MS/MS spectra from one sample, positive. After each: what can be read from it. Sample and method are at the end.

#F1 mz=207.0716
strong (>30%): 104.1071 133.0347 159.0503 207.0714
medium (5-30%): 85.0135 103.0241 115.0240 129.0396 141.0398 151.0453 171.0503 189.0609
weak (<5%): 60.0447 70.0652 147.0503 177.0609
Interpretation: Not annotated. It comes off at 20 s.

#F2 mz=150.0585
strong (>30%): 56.0499 [C3H6N+ (loss of C2H6O2S)] 61.0109 [C2H5S+ (loss of C3H7NO2)] 104.0529 [C4H10NS+ (loss of CH2O2)] 133.0319 [C5H9O2S+ (loss of NH3)]
medium (5-30%): 62.9820 74.0237 [C2H4NO2+ (loss of C3H8S)] 74.0601 [C3H8NO+ (loss of C2H4OS)] 87.0264 [C4H7S+ (loss of CH5NO2)] 102.0551 [C4H8NO2+ (loss of CH4S)] 120.0033 150.0586 [precursor]
weak (<5%): 84.0445 [C4H6NO+ (loss of CH6OS)]
Interpretation: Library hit: Methionine; C5H11NO2S; [M+H]+; CSCCC(N)C(=O)O. No standard was run, so an isomer is possible. Compound class: Organic acids and derivatives > Carboxylic acids and derivatives. It comes off at 20 s.

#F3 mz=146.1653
strong (>30%): 72.0809 [C4H10N+ from *CCCCN]
medium (5-30%): 58.0655 [C3H8N+ (loss of C4H12N2)] 60.0811 84.0809 87.0442 112.1122 129.1387 [C7H17N2+ (loss of NH3)] 146.1652 [precursor]
weak (<5%): 75.0918 [C3H11N2+ (loss of C4H9N)] 86.0965
Interpretation: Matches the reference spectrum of spermidine. Formula C7H19N3, ion [M+H]+, structure NCCCCNCCCN. (Organic nitrogen compounds / Organonitrogen compounds). It comes off at 22 s.

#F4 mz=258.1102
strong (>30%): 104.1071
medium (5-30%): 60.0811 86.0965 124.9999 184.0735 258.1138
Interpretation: Unknown. It comes off at 16 s.

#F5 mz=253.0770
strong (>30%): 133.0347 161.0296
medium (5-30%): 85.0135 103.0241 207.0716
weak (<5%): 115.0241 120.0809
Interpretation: Unassigned. It comes off at 19 s.

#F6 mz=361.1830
strong (>30%): 70.0653 [C4H8N+] 361.1819 [precursor]
medium (5-30%): 60.0447 [C2H6NO+] 60.0559 72.0809 [C4H10N+] 84.0809 [C5H10N+] 86.0965 [C5H12N+] 100.0507 [C3H6N3O+] 112.0394 [C5H6NO2+] 112.0870 [C5H10N3+] 115.0867 [C5H11N2O+] 116.0707 [C5H10NO2+] 129.1023 [C6H13N2O+] 147.1128 [C6H15N2O2+] 158.0925 [C6H12N3O2+] 175.1191 [C6H15N4O2+ (loss of C7H10N2O4)] 214.0064 215.1143 [C8H15N4O3+ (loss of C5H10N2O3)]
Interpretation: Ion C13H25N6O6+, likely [M+H]+ of C13H24N6O6; structure open. Likely class: Polypeptides. (p = 0.99). It comes off at 21 s.

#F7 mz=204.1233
strong (>30%): 85.0285 [C4H5O2+ (loss of C5H13NO2)] 204.1230 [precursor]
medium (5-30%): 60.0811 [C3H10N+ (loss of C6H8O4)] 145.0497 [C6H9O4+ (loss of C3H9N)]
Interpretation: Ion formula C9H18NO4+; adduct and structure open. Likely class: Carboxylic acids and derivatives. (p = 1.00). It comes off at 16 s.

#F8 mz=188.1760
strong (>30%): 72.0809 [C4H10N+ (loss of C5H12N2O)] 100.0758 [C5H10NO+ (loss of C4H12N2)]
medium (5-30%): 56.0498 58.0655 [C3H8N+ (loss of C6H14N2O)] 70.0652 [C4H8N+ (loss of C5H14N2O)] 74.0601 84.0445 84.0808 [C5H10N+ (loss of C4H12N2O)] 114.0915 [C6H12NO+ (loss of C3H10N2)] 117.1023 [C5H13N2O+ (loss of C4H9N)] 118.0652 146.0602 171.1493 [C9H19N2O+ (loss of NH3)] 175.1190 188.1759 [precursor]
weak (<5%): 129.1024 [C6H13N2O+ (loss of C3H9N)] 144.0809 170.0619
Interpretation: Level 3: C9H21N3O | [M+H]+ | N1-Acetylspermidine or isomer | C(CN)CCNCCCNC(C)=O. Class: Organic acids and derivatives / Carboximidic acids and derivatives. It comes off at 20 s.

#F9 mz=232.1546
strong (>30%): 85.0285 [C4H5O2+ (loss of C7H17NO2)] 232.1561 [precursor]
medium (5-30%): 60.0811 [C3H10N+ (loss of C8H12O4)] 173.0807 [C8H13O4+ (loss of C3H9N)]
weak (<5%): 70.0653
Interpretation: Lipid CAR 4:0 (C11H22NO4, [M]+), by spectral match. The spectrum gives chain length, not branching or attachment site. (acylcarnitine). It comes off at 18 s.

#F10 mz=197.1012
strong (>30%): 137.0687 [C5H10N2NaO+ (loss of CH4N2O)] 138.0527 [C5H9NNaO2+ (loss of CH5N3)] 179.0906 [C6H12N4NaO+ (loss of H2O)] 180.0745 [C6H11N3NaO2+ (loss of NH3)]
medium (5-30%): 162.0639 197.1014 [precursor]
weak (<5%): 152.0680
Interpretation: Level 2: Arginine | C6H14N4O2 | [M+Na]+ | N=C(N)NCCCC(N)C(=O)O Isomers are not excluded. Belongs to Organic acids and derivatives / Carboxylic acids and derivatives. It comes off at 18 s.

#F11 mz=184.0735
strong (>30%): 86.0965 [C5H12N+ (loss of H3PO4)] 125.0000 [C2H6O4P+ (loss of C3H9N)] 184.0735 [precursor]
medium (5-30%): 60.0811 [C3H10N+ (loss of C2H5O4P)] 71.0731 98.9843 [H4O4P+ (loss of C5H11N)] 125.0204 166.0476
weak (<5%): 104.1072 [C5H14NO+ (loss of HPO3)]
Interpretation: Ion formula C5H15NO4P+; adduct and structure open. (p = 1.00). It comes off at 17 s.
Possible structures for C5H14NO4P [M]+ (probability): Phosphocholine, C[N+](C)(C)CCOP(=O)([O-])O (0.48); other (0.52)

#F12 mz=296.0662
strong (>30%): 104.1071 [C5H14NO+ choline] 236.9927 [C5H11KO6P+ from *CCOP(=O)([O-])OCC(O)CO] 296.0662 [precursor]
medium (5-30%): 86.0965 [C5H12N+]
weak (<5%): 60.0811
Interpretation: C8H20NO6P, seen as [M+K]+; assigned to Glycero-3-phosphocholine, C[N+](C)(C)CCOP(=O)([O-])OCC(O)CO. Likely class: Glycerophospholipids. (p = 0.95). It comes off at 15 s.
Possible structures for C8H20NO6P [M+K]+ (probability): Glycero-3-phosphocholine, C[N+](C)(C)CCOP(=O)([O-])OCC(O)CO (0.95); other (0.05)

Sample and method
Organism: Mus musculus
Instrument: Q Exactive
Method: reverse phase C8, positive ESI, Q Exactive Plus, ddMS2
Time: 12 days post infection
Health: healthy
Treatment: uninfected control
Material: large intestine tissue
Setting: 7.5 cm from anus
Data set: Mice GIMap Large-Intestine Positive
Accession: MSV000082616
